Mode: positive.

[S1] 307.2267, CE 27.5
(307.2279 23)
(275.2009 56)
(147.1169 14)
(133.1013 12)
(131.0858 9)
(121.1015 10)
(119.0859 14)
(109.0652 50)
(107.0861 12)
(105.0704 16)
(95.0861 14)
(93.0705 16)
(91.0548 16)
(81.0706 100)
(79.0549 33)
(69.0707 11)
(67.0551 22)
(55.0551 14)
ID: Composition C19H31O3+; not identified further. (p = 1.00).
Assigned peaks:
  m/z 55.0551 C4H7+
  m/z 67.0551 C5H7+
  m/z 69.0707 C5H9+
  m/z 79.0549 C6H7+
  m/z 81.0706 C6H9+
  m/z 91.0548 C7H7+
  m/z 93.0705 C7H9+
  m/z 95.0861 C7H11+
  m/z 105.0704 C8H9+
  m/z 107.0861 C8H11+
  m/z 109.0652 C7H9O+
  m/z 119.0859 C9H11+
  m/z 121.1015 C9H13+
  m/z 131.0858 C10H11+
  m/z 133.1013 C10H13+
  m/z 147.1169 C11H15+
  m/z 275.2009 C18H27O2+
  m/z 307.2279 C19H31O3+ (precursor)

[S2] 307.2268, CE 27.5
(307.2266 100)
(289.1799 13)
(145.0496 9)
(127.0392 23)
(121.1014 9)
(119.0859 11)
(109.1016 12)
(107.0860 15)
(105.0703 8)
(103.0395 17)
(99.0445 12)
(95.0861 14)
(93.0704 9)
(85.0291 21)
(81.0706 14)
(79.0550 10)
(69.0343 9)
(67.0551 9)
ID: Level 4: C19H31O3+.
Assigned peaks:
  m/z 67.0551 C5H7+
  m/z 69.0343 C4H5O+
  m/z 79.0550 C6H7+
  m/z 81.0706 C6H9+
  m/z 85.0291 C4H5O2+
  m/z 93.0704 C7H9+
  m/z 95.0861 C7H11+
  m/z 99.0445 C5H7O2+
  m/z 103.0395 C4H7O3+
  m/z 105.0703 C8H9+
  m/z 107.0860 C8H11+
  m/z 109.1016 C8H13+
  m/z 119.0859 C9H11+
  m/z 121.1014 C9H13+
  m/z 127.0392 C6H7O3+
  m/z 307.2266 C19H31O3+ (precursor)

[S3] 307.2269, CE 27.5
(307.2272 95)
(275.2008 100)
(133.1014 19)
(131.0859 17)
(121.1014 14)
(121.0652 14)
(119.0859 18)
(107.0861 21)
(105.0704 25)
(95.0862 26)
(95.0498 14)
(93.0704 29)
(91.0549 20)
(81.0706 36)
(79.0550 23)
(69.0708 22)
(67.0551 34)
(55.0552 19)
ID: Composition C19H31O3+; not identified further. (p = 1.00).
Chance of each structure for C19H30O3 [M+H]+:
  CCC=CCC1C(=O)C=CC1CCCCCCCC(=O)OC 10%
  other 90%
Assigned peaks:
  m/z 55.0552 C4H7+
  m/z 67.0551 C5H7+
  m/z 69.0708 C5H9+
  m/z 79.0550 C6H7+
  m/z 81.0706 C6H9+
  m/z 91.0549 C7H7+
  m/z 93.0704 C7H9+
  m/z 95.0498 C6H7O+
  m/z 95.0862 C7H11+
  m/z 105.0704 C8H9+
  m/z 107.0861 C8H11+
  m/z 119.0859 C9H11+
  m/z 121.0652 C8H9O+
  m/z 121.1014 C9H13+
  m/z 131.0859 C10H11+
  m/z 133.1014 C10H13+
  m/z 275.2008 C18H27O2+
  m/z 307.2272 C19H31O3+ (precursor)

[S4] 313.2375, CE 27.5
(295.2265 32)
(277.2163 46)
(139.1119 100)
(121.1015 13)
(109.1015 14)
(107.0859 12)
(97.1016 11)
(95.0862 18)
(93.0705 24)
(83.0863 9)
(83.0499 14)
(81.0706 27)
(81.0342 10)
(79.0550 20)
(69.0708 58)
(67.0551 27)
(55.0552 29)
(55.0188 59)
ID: Composition C18H33O4+; not identified further. (p = 1.00).
Assigned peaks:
  m/z 55.0188 C3H3O+
  m/z 55.0552 C4H7+
  m/z 67.0551 C5H7+
  m/z 69.0708 C5H9+
  m/z 79.0550 C6H7+
  m/z 81.0342 C5H5O+
  m/z 81.0706 C6H9+
  m/z 83.0499 C5H7O+
  m/z 83.0863 C6H11+
  m/z 93.0705 C7H9+
  m/z 95.0862 C7H11+
  m/z 97.1016 C7H13+
  m/z 107.0859 C8H11+
  m/z 109.1015 C8H13+
  m/z 121.1015 C9H13+
  m/z 139.1119 C9H15O+
  m/z 277.2163 C18H29O2+

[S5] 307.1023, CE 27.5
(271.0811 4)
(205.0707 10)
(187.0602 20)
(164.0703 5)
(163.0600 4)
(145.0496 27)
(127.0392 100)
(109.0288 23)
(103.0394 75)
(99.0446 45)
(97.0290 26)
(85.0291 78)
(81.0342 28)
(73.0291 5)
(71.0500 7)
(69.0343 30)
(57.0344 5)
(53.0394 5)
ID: Composition C12H19O9+; not identified further. (p = 1.00).
Assigned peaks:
  m/z 53.0394 C4H5+
  m/z 57.0344 C3H5O+
  m/z 69.0343 C4H5O+
  m/z 71.0500 C4H7O+
  m/z 73.0291 C3H5O2+
  m/z 81.0342 C5H5O+
  m/z 85.0291 C4H5O2+
  m/z 97.0290 C5H5O2+
  m/z 99.0446 C5H7O2+
  m/z 103.0394 C4H7O3+
  m/z 109.0288 C6H5O2+
  m/z 127.0392 C6H7O3+
  m/z 145.0496 C6H9O4+
  m/z 163.0600 C6H11O5+
  m/z 187.0602 C8H11O5+
  m/z 205.0707 C8H13O6+

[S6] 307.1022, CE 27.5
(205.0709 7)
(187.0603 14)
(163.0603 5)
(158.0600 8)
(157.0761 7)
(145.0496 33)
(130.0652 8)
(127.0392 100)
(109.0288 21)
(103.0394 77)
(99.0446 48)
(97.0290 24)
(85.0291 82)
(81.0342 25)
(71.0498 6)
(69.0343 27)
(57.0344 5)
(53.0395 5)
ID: Composition C12H19O9+; not identified further. (p = 1.00).
Assigned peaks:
  m/z 53.0395 C4H5+
  m/z 57.0344 C3H5O+
  m/z 69.0343 C4H5O+
  m/z 71.0498 C4H7O+
  m/z 81.0342 C5H5O+
  m/z 85.0291 C4H5O2+
  m/z 97.0290 C5H5O2+
  m/z 99.0446 C5H7O2+
  m/z 103.0394 C4H7O3+
  m/z 109.0288 C6H5O2+
  m/z 127.0392 C6H7O3+
  m/z 145.0496 C6H9O4+
  m/z 163.0603 C6H11O5+
  m/z 187.0603 C8H11O5+
  m/z 205.0709 C8H13O6+

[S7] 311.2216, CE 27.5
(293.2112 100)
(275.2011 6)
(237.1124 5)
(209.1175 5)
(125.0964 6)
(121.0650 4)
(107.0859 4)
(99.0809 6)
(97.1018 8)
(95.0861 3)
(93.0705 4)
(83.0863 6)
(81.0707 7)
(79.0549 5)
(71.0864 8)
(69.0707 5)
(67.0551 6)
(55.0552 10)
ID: Composition C18H31O4+; not identified further. (p = 1.00).
Assigned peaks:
  m/z 55.0552 C4H7+
  m/z 67.0551 C5H7+
  m/z 69.0707 C5H9+
  m/z 71.0864 C5H11+
  m/z 79.0549 C6H7+
  m/z 81.0707 C6H9+
  m/z 83.0863 C6H11+
  m/z 97.1018 C7H13+
  m/z 99.0809 C6H11O+
  m/z 107.0859 C8H11+
  m/z 121.0650 C8H9O+
  m/z 125.0964 C8H13O+
  m/z 209.1175 C12H17O3+
  m/z 275.2011 C18H27O2+
  m/z 293.2112 C18H29O3+

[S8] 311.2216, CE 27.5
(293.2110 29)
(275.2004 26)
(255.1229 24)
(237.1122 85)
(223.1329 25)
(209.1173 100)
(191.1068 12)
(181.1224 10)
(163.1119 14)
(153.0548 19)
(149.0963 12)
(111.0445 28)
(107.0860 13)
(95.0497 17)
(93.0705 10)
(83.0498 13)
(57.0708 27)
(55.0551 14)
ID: Composition C18H31O4+; not identified further. (p = 0.99).
Assigned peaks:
  m/z 55.0551 C4H7+
  m/z 57.0708 C4H9+
  m/z 83.0498 C5H7O+
  m/z 93.0705 C7H9+
  m/z 95.0497 C6H7O+
  m/z 107.0860 C8H11+
  m/z 111.0445 C6H7O2+
  m/z 149.0963 C10H13O+
  m/z 153.0548 C8H9O3+
  m/z 163.1119 C11H15O+
  m/z 181.1224 C11H17O2+
  m/z 209.1173 C12H17O3+
  m/z 223.1329 C13H19O3+

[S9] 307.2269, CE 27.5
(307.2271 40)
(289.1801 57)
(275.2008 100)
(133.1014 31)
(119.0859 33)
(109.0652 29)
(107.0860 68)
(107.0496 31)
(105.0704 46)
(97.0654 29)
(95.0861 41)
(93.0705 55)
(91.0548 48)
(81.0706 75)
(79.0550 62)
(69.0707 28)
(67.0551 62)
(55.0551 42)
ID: Composition C19H31O3+; not identified further. (p = 1.00).
Assigned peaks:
  m/z 55.0551 C4H7+
  m/z 67.0551 C5H7+
  m/z 69.0707 C5H9+
  m/z 79.0550 C6H7+
  m/z 81.0706 C6H9+
  m/z 91.0548 C7H7+
  m/z 93.0705 C7H9+
  m/z 95.0861 C7H11+
  m/z 97.0654 C6H9O+
  m/z 105.0704 C8H9+
  m/z 107.0496 C7H7O+
  m/z 107.0860 C8H11+
  m/z 109.0652 C7H9O+
  m/z 119.0859 C9H11+
  m/z 133.1014 C10H13+
  m/z 275.2008 C18H27O2+
  m/z 307.2271 C19H31O3+ (precursor)

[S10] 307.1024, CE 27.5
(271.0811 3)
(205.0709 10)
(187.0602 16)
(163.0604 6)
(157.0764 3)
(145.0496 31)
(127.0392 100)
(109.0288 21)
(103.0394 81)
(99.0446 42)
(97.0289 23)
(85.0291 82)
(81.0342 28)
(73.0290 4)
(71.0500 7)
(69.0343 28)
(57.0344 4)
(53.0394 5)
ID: Composition C12H19O9+; not identified further. (p = 1.00).
Assigned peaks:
  m/z 53.0394 C4H5+
  m/z 57.0344 C3H5O+
  m/z 69.0343 C4H5O+
  m/z 71.0500 C4H7O+
  m/z 81.0342 C5H5O+
  m/z 85.0291 C4H5O2+
  m/z 97.0289 C5H5O2+
  m/z 99.0446 C5H7O2+
  m/z 103.0394 C4H7O3+
  m/z 109.0288 C6H5O2+
  m/z 127.0392 C6H7O3+
  m/z 145.0496 C6H9O4+
  m/z 163.0604 C6H11O5+
  m/z 187.0602 C8H11O5+
  m/z 205.0709 C8H13O6+

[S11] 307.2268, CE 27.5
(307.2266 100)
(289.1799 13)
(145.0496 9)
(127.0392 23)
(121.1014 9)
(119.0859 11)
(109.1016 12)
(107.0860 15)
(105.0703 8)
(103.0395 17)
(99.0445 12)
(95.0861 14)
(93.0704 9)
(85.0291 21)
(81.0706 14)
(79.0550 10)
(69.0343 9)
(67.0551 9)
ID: The ion is best explained as C19H31O3+.
Assigned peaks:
  m/z 67.0551 C5H7+
  m/z 69.0343 C4H5O+
  m/z 79.0550 C6H7+
  m/z 81.0706 C6H9+
  m/z 85.0291 C4H5O2+
  m/z 93.0704 C7H9+
  m/z 95.0861 C7H11+
  m/z 99.0445 C5H7O2+
  m/z 103.0395 C4H7O3+
  m/z 105.0703 C8H9+
  m/z 107.0860 C8H11+
  m/z 109.1016 C8H13+
  m/z 119.0859 C9H11+
  m/z 121.1014 C9H13+
  m/z 127.0392 C6H7O3+
  m/z 307.2266 C19H31O3+ (precursor)

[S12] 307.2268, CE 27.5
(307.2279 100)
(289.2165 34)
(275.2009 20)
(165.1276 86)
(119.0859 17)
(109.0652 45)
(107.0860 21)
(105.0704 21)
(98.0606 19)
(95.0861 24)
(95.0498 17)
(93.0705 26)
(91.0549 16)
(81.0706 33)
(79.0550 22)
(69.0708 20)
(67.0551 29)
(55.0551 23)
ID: Composition C19H31O3+; not identified further. (p = 1.00).
Chance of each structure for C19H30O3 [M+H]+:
  9-(3-methyl-5-pentylfuran-2-yl)non-8-enoic acid, CCCCCc1cc(C)c(C=CCCCCCCC(=O)O)o1 17%
  other 83%
Assigned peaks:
  m/z 55.0551 C4H7+
  m/z 67.0551 C5H7+
  m/z 69.0708 C5H9+
  m/z 79.0550 C6H7+
  m/z 81.0706 C6H9+
  m/z 91.0549 C7H7+
  m/z 93.0705 C7H9+
  m/z 95.0498 C6H7O+
  m/z 95.0861 C7H11+
  m/z 105.0704 C8H9+
  m/z 107.0860 C8H11+
  m/z 109.0652 C7H9O+
  m/z 119.0859 C9H11+
  m/z 165.1276 C11H17O+
  m/z 275.2009 C18H27O2+
  m/z 289.2165 C19H29O2+
  m/z 307.2279 C19H31O3+ (precursor)

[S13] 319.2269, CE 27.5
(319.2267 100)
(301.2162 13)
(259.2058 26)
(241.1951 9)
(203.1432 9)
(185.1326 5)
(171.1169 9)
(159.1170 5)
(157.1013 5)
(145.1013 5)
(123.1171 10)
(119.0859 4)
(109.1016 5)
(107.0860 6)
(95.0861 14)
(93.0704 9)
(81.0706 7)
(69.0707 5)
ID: Composition C20H31O3+; not identified further. (p = 1.00).
Assigned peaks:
  m/z 69.0707 C5H9+
  m/z 81.0706 C6H9+
  m/z 93.0704 C7H9+
  m/z 95.0861 C7H11+
  m/z 107.0860 C8H11+
  m/z 109.1016 C8H13+
  m/z 119.0859 C9H11+
  m/z 123.1171 C9H15+
  m/z 145.1013 C11H13+
  m/z 157.1013 C12H13+
  m/z 159.1170 C12H15+
  m/z 171.1169 C13H15+
  m/z 185.1326 C14H17+
  m/z 203.1432 C14H19O+
  m/z 241.1951 C18H25+
  m/z 259.2058 C18H27O+
  m/z 319.2267 C20H31O3+ (precursor)

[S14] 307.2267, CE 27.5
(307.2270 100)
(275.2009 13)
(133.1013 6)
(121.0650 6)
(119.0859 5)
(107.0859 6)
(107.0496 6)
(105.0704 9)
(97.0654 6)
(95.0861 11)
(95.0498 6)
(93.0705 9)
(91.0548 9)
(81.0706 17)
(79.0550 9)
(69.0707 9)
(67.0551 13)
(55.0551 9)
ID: Composition C19H31O3+; not identified further. (p = 1.00).
Chance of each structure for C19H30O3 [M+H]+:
  CCC=CCC1C(=O)C=CC1CCCCCCCC(=O)OC 10%
  other 90%
Assigned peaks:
  m/z 55.0551 C4H7+
  m/z 67.0551 C5H7+
  m/z 69.0707 C5H9+
  m/z 79.0550 C6H7+
  m/z 81.0706 C6H9+
  m/z 91.0548 C7H7+
  m/z 93.0705 C7H9+
  m/z 95.0498 C6H7O+
  m/z 95.0861 C7H11+
  m/z 97.0654 C6H9O+
  m/z 105.0704 C8H9+
  m/z 107.0496 C7H7O+
  m/z 107.0859 C8H11+
  m/z 119.0859 C9H11+
  m/z 121.0650 C8H9O+
  m/z 133.1013 C10H13+
  m/z 275.2009 C18H27O2+
  m/z 307.2270 C19H31O3+ (precursor)

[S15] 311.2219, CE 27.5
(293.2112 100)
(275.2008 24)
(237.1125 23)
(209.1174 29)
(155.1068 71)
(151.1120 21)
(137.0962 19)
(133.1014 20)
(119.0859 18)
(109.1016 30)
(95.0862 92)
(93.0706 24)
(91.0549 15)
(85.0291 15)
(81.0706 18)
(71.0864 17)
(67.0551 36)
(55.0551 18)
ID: Composition C18H31O4+; not identified further. (p = 1.00).
Assigned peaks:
  m/z 55.0551 C4H7+
  m/z 67.0551 C5H7+
  m/z 71.0864 C5H11+
  m/z 81.0706 C6H9+
  m/z 85.0291 C4H5O2+
  m/z 91.0549 C7H7+
  m/z 93.0706 C7H9+
  m/z 95.0862 C7H11+
  m/z 109.1016 C8H13+
  m/z 119.0859 C9H11+
  m/z 133.1014 C10H13+
  m/z 137.0962 C9H13O+
  m/z 151.1120 C10H15O+
  m/z 155.1068 C9H15O2+
  m/z 209.1174 C12H17O3+
  m/z 275.2008 C18H27O2+
  m/z 293.2112 C18H29O3+

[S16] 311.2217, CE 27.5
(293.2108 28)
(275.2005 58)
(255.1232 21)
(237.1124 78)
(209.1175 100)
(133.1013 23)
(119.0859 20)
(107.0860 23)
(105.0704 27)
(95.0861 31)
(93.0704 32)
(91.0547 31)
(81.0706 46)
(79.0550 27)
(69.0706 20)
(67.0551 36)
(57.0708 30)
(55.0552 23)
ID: Composition C18H31O4+; not identified further. (p = 0.99).
Assigned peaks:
  m/z 55.0552 C4H7+
  m/z 57.0708 C4H9+
  m/z 67.0551 C5H7+
  m/z 69.0706 C5H9+
  m/z 79.0550 C6H7+
  m/z 81.0706 C6H9+
  m/z 91.0547 C7H7+
  m/z 93.0704 C7H9+
  m/z 95.0861 C7H11+
  m/z 105.0704 C8H9+
  m/z 107.0860 C8H11+
  m/z 119.0859 C9H11+
  m/z 133.1013 C10H13+
  m/z 209.1175 C12H17O3+

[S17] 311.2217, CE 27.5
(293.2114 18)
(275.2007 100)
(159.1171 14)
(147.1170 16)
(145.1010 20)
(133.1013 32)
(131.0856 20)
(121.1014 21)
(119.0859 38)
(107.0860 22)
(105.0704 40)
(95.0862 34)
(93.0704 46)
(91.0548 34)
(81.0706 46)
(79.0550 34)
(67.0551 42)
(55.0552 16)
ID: Composition C18H31O4+; not identified further. Likely class: Fatty Acyls. (p = 1.00).
Assigned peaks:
  m/z 55.0552 C4H7+
  m/z 67.0551 C5H7+
  m/z 79.0550 C6H7+
  m/z 81.0706 C6H9+
  m/z 91.0548 C7H7+
  m/z 93.0704 C7H9+
  m/z 95.0862 C7H11+
  m/z 105.0704 C8H9+
  m/z 107.0860 C8H11+
  m/z 119.0859 C9H11+
  m/z 121.1014 C9H13+
  m/z 131.0856 C10H11+
  m/z 133.1013 C10H13+
  m/z 145.1010 C11H13+
  m/z 147.1170 C11H15+
  m/z 159.1171 C12H15+
  m/z 275.2007 C18H27O2+
  m/z 293.2114 C18H29O3+

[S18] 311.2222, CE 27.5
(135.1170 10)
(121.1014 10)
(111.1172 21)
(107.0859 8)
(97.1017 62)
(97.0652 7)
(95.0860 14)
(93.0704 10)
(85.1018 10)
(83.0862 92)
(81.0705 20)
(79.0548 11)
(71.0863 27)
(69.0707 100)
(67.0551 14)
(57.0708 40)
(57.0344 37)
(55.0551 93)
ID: Composition C18H31O4+; not identified further. (p = 1.00).
Assigned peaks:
  m/z 55.0551 C4H7+
  m/z 57.0344 C3H5O+
  m/z 57.0708 C4H9+
  m/z 67.0551 C5H7+
  m/z 69.0707 C5H9+
  m/z 71.0863 C5H11+
  m/z 79.0548 C6H7+
  m/z 81.0705 C6H9+
  m/z 83.0862 C6H11+
  m/z 85.1018 C6H13+
  m/z 93.0704 C7H9+
  m/z 95.0860 C7H11+
  m/z 97.0652 C6H9O+
  m/z 97.1017 C7H13+
  m/z 107.0859 C8H11+
  m/z 111.1172 C8H15+
  m/z 121.1014 C9H13+
  m/z 135.1170 C10H15+

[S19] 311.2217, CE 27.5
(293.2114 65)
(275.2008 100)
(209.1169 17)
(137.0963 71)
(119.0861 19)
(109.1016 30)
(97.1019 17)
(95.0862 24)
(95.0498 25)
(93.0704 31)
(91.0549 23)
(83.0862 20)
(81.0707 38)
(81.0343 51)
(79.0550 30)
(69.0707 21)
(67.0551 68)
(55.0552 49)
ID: Composition C18H31O4+; not identified further. Likely class: Fatty Acyls. (p = 1.00).
Assigned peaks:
  m/z 55.0552 C4H7+
  m/z 67.0551 C5H7+
  m/z 69.0707 C5H9+
  m/z 79.0550 C6H7+
  m/z 81.0343 C5H5O+
  m/z 81.0707 C6H9+
  m/z 83.0862 C6H11+
  m/z 91.0549 C7H7+
  m/z 93.0704 C7H9+
  m/z 95.0498 C6H7O+
  m/z 95.0862 C7H11+
  m/z 97.1019 C7H13+
  m/z 109.1016 C8H13+
  m/z 119.0861 C9H11+
  m/z 137.0963 C9H13O+
  m/z 275.2008 C18H27O2+
  m/z 293.2114 C18H29O3+

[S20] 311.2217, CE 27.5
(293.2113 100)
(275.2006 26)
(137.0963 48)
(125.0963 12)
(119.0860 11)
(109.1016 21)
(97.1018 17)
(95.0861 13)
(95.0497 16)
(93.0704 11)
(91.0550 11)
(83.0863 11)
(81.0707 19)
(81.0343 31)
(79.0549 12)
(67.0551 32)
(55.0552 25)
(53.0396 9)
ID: Composition C18H31O4+; not identified further. (p = 1.00).
Assigned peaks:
  m/z 53.0396 C4H5+
  m/z 55.0552 C4H7+
  m/z 67.0551 C5H7+
  m/z 79.0549 C6H7+
  m/z 81.0343 C5H5O+
  m/z 81.0707 C6H9+
  m/z 83.0863 C6H11+
  m/z 91.0550 C7H7+
  m/z 93.0704 C7H9+
  m/z 95.0497 C6H7O+
  m/z 95.0861 C7H11+
  m/z 97.1018 C7H13+
  m/z 109.1016 C8H13+
  m/z 119.0860 C9H11+
  m/z 125.0963 C8H13O+
  m/z 137.0963 C9H13O+
  m/z 275.2006 C18H27O2+
  m/z 293.2113 C18H29O3+

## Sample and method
Source given for the study: Canna indica
Mass spectrometer: Q Exactive
Dataset: Reference metabolome of Canna indica, several tissues, redundant spectra removed
